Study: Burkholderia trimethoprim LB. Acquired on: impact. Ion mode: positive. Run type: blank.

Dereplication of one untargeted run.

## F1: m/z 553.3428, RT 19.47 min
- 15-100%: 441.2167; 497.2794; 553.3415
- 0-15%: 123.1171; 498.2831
Ion C32H51NaO4P+, likely [M+Na]+ of C32H51O4P; structure open. Another ion of the same compound would help confirm this. (p = 0.90).
Peak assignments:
m/z 123.1171 C9H15+
m/z 441.2167 C24H35NaO4P+
m/z 497.2794 C28H43NaO4P+
m/z 553.3415 precursor

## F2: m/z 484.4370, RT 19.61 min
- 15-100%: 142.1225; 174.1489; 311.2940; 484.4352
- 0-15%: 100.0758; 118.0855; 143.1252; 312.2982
Best ion formula, uncertain: C29H58NO4+. Likely class: Fatty Acyls. (p = 0.82).
Peak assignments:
m/z 118.0855 C5H12NO2+
m/z 142.1225 C8H16NO+
m/z 174.1489 C9H20NO2+
m/z 311.2940 C20H39O2+
m/z 484.4352 precursor

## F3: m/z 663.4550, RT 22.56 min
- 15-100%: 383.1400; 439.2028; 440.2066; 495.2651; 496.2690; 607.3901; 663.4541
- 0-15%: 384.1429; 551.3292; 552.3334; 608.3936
[M+H]+ of Tris(2,4-di-tert-butylphenyl)phosphate (C42H63O4P); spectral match. CC(C)(C)c1ccc(OP(=O)(Oc2ccc(C(C)(C)C)cc2C(C)(C)C)Oc2ccc(C(C)(C)C)cc2C(C)(C)C)c(C(C)(C)C)c1. Class: Organic phosphoric acids and derivatives.
Peak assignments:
m/z 383.1400 C22H24O4P+
m/z 439.2028 C26H32O4P+
m/z 495.2651 C30H40O4P+
m/z 551.3292 C34H48O4P+
m/z 607.3901 C38H56O4P+
m/z 663.4541 precursor

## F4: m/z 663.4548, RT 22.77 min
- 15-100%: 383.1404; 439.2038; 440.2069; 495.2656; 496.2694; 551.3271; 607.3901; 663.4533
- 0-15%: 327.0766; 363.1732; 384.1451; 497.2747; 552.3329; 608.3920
Tris(2,4-di-tert-butylphenyl)phosphate, C42H63O4P, [M+H]+, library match (level 2). SMILES CC(C)(C)c1ccc(OP(=O)(Oc2ccc(C(C)(C)C)cc2C(C)(C)C)Oc2ccc(C(C)(C)C)cc2C(C)(C)C)c(C(C)(C)C)c1. Class: Organic acids and derivatives / Organic phosphoric acids and derivatives.
Peak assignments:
m/z 327.0766 C18H16O4P+
m/z 383.1404 C22H24O4P+
m/z 439.2038 C26H32O4P+
m/z 495.2656 C30H40O4P+
m/z 551.3271 C34H48O4P+
m/z 607.3901 C38H56O4P+
m/z 663.4533 precursor

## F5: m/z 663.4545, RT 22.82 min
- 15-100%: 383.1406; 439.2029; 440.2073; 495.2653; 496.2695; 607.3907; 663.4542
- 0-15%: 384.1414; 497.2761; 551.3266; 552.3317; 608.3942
C42H63O4P, seen as [M+H]+. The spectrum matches Tris(2,4-di-tert-butylphenyl)phosphate, CC(C)(C)c1ccc(OP(=O)(Oc2ccc(C(C)(C)C)cc2C(C)(C)C)Oc2ccc(C(C)(C)C)cc2C(C)(C)C)c(C(C)(C)C)c1 (MSI level 2). Compound class: Organic acids and derivatives / Organic phosphoric acids and derivatives.
Peak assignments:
m/z 383.1406 C22H24O4P+
m/z 439.2029 C26H32O4P+
m/z 495.2653 C30H40O4P+
m/z 551.3266 C34H48O4P+
m/z 607.3907 C38H56O4P+
m/z 663.4542 precursor
